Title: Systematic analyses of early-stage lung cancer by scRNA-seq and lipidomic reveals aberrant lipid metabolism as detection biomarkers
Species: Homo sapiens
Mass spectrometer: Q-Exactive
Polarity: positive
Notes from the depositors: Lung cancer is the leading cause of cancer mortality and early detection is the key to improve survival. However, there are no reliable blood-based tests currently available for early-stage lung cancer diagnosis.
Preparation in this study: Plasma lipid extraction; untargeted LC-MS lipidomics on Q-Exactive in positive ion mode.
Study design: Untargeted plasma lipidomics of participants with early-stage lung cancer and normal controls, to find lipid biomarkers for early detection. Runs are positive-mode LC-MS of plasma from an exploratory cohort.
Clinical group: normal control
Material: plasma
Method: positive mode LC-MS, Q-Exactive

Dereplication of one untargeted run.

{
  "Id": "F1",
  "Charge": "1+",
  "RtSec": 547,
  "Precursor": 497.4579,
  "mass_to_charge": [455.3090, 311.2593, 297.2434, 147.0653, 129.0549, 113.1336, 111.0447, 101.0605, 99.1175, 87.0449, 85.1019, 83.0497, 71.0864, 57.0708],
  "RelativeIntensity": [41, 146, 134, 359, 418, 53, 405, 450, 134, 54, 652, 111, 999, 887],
  "ion": ["", "C19H35O3+", "C18H33O3+", "C6H11O4+", "C6H9O3+", "C8H17+", "C6H7O2+", "C5H9O2+", "C7H15+", "C4H7O2+", "C6H13+", "C5H7O+", "C5H11+", "C4H9+"]
}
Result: Composition C31H61O4+; not identified further. Estimated probability 0.98.

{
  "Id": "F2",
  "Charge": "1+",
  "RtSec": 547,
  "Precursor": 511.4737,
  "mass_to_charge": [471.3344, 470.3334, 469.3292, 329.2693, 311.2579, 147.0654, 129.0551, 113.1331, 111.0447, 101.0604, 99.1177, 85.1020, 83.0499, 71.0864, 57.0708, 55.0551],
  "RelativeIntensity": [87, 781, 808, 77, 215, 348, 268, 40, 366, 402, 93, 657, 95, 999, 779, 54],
  "ion": ["", "", "", "C19H37O4+", "C19H35O3+", "C6H11O4+", "C6H9O3+", "C8H17+", "C6H7O2+", "C5H9O2+", "C7H15+", "C6H13+", "C5H7O+", "C5H11+", "C4H9+", "C4H7+"]
}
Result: Composition C32H63O4+; not identified further. Estimated probability 0.99.

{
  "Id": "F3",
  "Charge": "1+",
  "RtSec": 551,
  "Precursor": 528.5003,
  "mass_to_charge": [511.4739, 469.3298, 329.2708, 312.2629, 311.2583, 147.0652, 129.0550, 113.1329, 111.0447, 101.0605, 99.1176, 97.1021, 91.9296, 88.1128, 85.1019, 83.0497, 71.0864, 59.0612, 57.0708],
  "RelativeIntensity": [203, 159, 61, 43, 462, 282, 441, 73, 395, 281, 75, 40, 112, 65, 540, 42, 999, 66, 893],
  "ion": ["C32H63O4+", "", "C19H37O4+", "", "", "C6H11O4+", "C6H9O3+", "C8H17+", "C6H7O2+", "C5H9O2+", "C7H15+", "C7H13+", "", "", "C6H13+", "C5H7O+", "C5H11+", "", "C4H9+"]
}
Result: Composition C32H66NO4+; not identified further. Class: Fatty Acyls. Estimated probability 1.00.

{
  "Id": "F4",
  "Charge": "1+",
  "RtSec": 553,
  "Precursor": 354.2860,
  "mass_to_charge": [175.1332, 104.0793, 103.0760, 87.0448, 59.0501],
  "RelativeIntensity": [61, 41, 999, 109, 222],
  "ion": ["C9H19O3+", "", "C5H11O2+", "C4H7O2+", "C3H7O+"]
}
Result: Likely formula C17H36O6 ([M+NH4]+, ion C17H40NO6+). Estimated probability 0.95.
Structure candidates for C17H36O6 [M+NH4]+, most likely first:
  CCCCOCCOCCOCOCCOCCOCCCC, p=0.42
  none of these, p=0.58

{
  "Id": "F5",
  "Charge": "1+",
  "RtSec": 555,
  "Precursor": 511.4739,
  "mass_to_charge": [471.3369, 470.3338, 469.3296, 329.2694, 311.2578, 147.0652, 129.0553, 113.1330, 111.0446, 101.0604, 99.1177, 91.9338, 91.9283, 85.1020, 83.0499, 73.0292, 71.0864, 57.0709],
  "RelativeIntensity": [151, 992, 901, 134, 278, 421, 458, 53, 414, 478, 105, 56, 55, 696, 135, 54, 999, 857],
  "ion": ["", "", "", "C19H37O4+", "C19H35O3+", "C6H11O4+", "C6H9O3+", "C8H17+", "C6H7O2+", "C5H9O2+", "C7H15+", "", "", "C6H13+", "C5H7O+", "C3H5O2+", "C5H11+", "C4H9+"]
}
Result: Composition C32H63O4+; not identified further. Estimated probability 0.99.

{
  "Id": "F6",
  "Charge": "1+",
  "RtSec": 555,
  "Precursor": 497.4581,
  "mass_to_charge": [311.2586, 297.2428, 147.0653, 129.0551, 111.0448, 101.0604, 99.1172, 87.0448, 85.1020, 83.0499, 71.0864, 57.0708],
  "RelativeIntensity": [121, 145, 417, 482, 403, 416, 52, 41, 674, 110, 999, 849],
  "ion": ["C19H35O3+", "C18H33O3+", "C6H11O4+", "C6H9O3+", "C6H7O2+", "C5H9O2+", "C7H15+", "C4H7O2+", "C6H13+", "C5H7O+", "C5H11+", "C4H9+"]
}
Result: Composition C31H61O4+; not identified further. Estimated probability 0.99.

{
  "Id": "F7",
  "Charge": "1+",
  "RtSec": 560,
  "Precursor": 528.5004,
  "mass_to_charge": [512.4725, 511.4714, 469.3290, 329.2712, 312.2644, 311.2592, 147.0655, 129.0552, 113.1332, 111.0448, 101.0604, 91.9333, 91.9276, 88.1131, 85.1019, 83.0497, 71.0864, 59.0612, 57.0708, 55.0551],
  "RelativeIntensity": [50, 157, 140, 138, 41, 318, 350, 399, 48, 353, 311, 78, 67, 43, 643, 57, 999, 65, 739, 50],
  "ion": ["", "", "", "C19H37O4+", "", "", "C6H11O4+", "C6H9O3+", "C8H17+", "C6H7O2+", "C5H9O2+", "", "", "", "C6H13+", "C5H7O+", "C5H11+", "", "C4H9+", "C4H7+"]
}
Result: Likely formula C32H62O4 ([M+NH4]+, ion C32H66NO4+). Estimated probability 0.99.
Structure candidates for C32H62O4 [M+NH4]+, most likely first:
  bis(11-methyldodecyl) hexanedioate, CC(C)CCCCCCCCCCOC(=O)CCCCC(=O)OCCCCCCCCCCC(C)C, p=0.23
  ditridecyl hexanedioate, CCCCCCCCCCCCCOC(=O)CCCCC(=O)OCCCCCCCCCCCCC, p=0.06
  bis(3-butylnonyl) hexanedioate, CCCCCCC(CCCC)CCOC(=O)CCCCC(=O)OCCC(CCCC)CCCCCC, p=0.05
  none of these, p=0.66

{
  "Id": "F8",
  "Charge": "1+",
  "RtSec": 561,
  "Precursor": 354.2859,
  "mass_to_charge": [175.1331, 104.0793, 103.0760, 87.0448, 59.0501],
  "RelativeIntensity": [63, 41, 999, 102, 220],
  "ion": ["C9H19O3+", "", "C5H11O2+", "C4H7O2+", "C3H7O+"]
}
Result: Likely formula C17H36O6 ([M+NH4]+, ion C17H40NO6+). Estimated probability 0.95.
Structure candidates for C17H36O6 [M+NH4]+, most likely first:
  CCCCOCCOCCOCOCCOCCOCCCC, p=0.42
  none of these, p=0.58

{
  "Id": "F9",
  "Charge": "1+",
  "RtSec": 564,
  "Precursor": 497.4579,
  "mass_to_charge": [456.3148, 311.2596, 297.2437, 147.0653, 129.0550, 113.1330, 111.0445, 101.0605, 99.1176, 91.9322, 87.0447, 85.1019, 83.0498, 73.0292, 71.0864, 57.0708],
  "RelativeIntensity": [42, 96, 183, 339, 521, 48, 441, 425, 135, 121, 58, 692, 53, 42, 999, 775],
  "ion": ["", "C19H35O3+", "C18H33O3+", "C6H11O4+", "C6H9O3+", "C8H17+", "C6H7O2+", "C5H9O2+", "C7H15+", "", "C4H7O2+", "C6H13+", "C5H7O+", "C3H5O2+", "C5H11+", "C4H9+"]
}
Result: Composition C31H61O4+; not identified further. Class: Fatty Acyls. Estimated probability 0.99.

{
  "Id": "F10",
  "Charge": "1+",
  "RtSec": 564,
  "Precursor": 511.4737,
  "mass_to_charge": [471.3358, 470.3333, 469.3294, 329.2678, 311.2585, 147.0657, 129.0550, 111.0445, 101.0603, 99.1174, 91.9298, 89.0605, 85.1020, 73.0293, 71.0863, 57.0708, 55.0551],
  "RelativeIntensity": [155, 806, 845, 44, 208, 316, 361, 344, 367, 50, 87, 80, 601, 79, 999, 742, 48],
  "ion": ["", "", "", "", "C19H35O3+", "C6H11O4+", "C6H9O3+", "C6H7O2+", "C5H9O2+", "C7H15+", "", "", "C6H13+", "C3H5O2+", "C5H11+", "C4H9+", "C4H7+"]
}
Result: Composition C32H63O4+; not identified further. Estimated probability 0.99.

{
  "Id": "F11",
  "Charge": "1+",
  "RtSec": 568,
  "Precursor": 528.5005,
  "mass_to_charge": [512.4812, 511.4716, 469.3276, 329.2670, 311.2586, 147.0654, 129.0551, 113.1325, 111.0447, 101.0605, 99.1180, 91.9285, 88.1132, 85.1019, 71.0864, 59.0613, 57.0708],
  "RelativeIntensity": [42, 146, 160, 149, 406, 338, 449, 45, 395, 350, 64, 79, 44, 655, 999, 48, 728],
  "ion": ["", "C32H63O4+", "", "", "", "C6H11O4+", "C6H9O3+", "C8H17+", "C6H7O2+", "C5H9O2+", "C7H15+", "", "", "C6H13+", "C5H11+", "", "C4H9+"]
}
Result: Likely formula C32H62O4 ([M+NH4]+, ion C32H66NO4+). Estimated probability 0.99.
Structure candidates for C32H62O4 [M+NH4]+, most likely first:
  bis(11-methyldodecyl) hexanedioate, CC(C)CCCCCCCCCCOC(=O)CCCCC(=O)OCCCCCCCCCCC(C)C, p=0.23
  ditridecyl hexanedioate, CCCCCCCCCCCCCOC(=O)CCCCC(=O)OCCCCCCCCCCCCC, p=0.06
  bis(3-butylnonyl) hexanedioate, CCCCCCC(CCCC)CCOC(=O)CCCCC(=O)OCCC(CCCC)CCCCCC, p=0.05
  none of these, p=0.66

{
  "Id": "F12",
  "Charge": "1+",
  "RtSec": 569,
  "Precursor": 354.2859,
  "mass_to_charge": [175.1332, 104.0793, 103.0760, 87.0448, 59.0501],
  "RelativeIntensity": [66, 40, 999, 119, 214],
  "ion": ["C9H19O3+", "", "C5H11O2+", "C4H7O2+", "C3H7O+"]
}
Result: Likely formula C17H36O6 ([M+NH4]+, ion C17H40NO6+). Estimated probability 0.95.
Structure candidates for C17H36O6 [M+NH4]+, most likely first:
  CCCCOCCOCCOCOCCOCCOCCCC, p=0.42
  none of these, p=0.58

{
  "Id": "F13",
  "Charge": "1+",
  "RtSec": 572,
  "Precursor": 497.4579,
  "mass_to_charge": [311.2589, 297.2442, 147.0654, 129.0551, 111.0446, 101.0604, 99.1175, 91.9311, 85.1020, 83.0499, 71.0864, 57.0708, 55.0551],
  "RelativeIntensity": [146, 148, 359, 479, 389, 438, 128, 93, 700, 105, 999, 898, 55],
  "ion": ["C19H35O3+", "C18H33O3+", "C6H11O4+", "C6H9O3+", "C6H7O2+", "C5H9O2+", "C7H15+", "", "C6H13+", "C5H7O+", "C5H11+", "C4H9+", "C4H7+"]
}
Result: Composition C31H61O4+; not identified further. Class: Fatty Acyls. Estimated probability 0.98.

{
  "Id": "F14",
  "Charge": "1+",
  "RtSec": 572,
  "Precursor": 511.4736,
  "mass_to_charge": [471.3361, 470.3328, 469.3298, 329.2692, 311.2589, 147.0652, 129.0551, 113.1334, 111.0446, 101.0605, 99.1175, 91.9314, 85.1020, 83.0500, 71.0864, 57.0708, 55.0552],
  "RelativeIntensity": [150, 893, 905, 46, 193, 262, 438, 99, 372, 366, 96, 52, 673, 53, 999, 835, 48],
  "ion": ["", "", "", "C19H37O4+", "C19H35O3+", "C6H11O4+", "C6H9O3+", "C8H17+", "C6H7O2+", "C5H9O2+", "C7H15+", "", "C6H13+", "C5H7O+", "C5H11+", "C4H9+", "C4H7+"]
}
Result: Composition C32H63O4+; not identified further. Estimated probability 0.99.

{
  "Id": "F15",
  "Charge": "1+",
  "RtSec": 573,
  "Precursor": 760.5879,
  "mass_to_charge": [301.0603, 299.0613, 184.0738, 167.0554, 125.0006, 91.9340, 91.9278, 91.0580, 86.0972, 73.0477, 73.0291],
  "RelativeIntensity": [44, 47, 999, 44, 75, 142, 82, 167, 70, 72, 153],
  "ion": ["", "", "C5H15NO4P+", "", "C2H6O4P+", "", "", "", "C5H12N+", "", "C3H5O2+"]
}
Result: Lipid: PC 34:1 (C42H82NO8P, [M+H]+).

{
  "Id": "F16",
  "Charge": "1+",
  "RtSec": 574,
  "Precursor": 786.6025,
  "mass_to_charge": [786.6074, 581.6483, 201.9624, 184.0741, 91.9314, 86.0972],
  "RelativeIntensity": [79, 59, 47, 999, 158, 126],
  "ion": ["C44H85NO8P+ precursor", "", "", "C5H15NO4P+", "", "C5H12N+"]
}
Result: Fragments are those of a phosphatidylcholine. Mass fits PC 36:2, C44H84NO8P, as [M+H]+.

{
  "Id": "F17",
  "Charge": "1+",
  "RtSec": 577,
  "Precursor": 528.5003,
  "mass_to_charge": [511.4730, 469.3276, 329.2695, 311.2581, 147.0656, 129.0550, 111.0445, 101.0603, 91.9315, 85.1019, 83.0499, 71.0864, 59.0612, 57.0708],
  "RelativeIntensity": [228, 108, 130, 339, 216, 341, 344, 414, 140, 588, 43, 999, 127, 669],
  "ion": ["C32H63O4+", "", "C19H37O4+", "", "C6H11O4+", "C6H9O3+", "C6H7O2+", "C5H9O2+", "", "C6H13+", "C5H7O+", "C5H11+", "", "C4H9+"]
}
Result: Likely formula C32H62O4 ([M+NH4]+, ion C32H66NO4+). Estimated probability 0.99.
Structure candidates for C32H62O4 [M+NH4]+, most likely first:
  bis(11-methyldodecyl) hexanedioate, CC(C)CCCCCCCCCCOC(=O)CCCCC(=O)OCCCCCCCCCCC(C)C, p=0.23
  ditridecyl hexanedioate, CCCCCCCCCCCCCOC(=O)CCCCC(=O)OCCCCCCCCCCCCC, p=0.06
  bis(3-butylnonyl) hexanedioate, CCCCCCC(CCCC)CCOC(=O)CCCCC(=O)OCCC(CCCC)CCCCCC, p=0.05
  none of these, p=0.66

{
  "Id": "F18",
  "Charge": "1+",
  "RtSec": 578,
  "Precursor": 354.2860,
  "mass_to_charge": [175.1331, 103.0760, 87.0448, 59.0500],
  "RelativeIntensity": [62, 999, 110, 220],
  "ion": ["C9H19O3+", "C5H11O2+", "C4H7O2+", "C3H7O+"]
}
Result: Likely formula C17H36O6 ([M+NH4]+, ion C17H40NO6+). Estimated probability 0.95.
Structure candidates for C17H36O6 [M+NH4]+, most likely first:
  CCCCOCCOCCOCOCCOCCOCCCC, p=0.42
  none of these, p=0.58
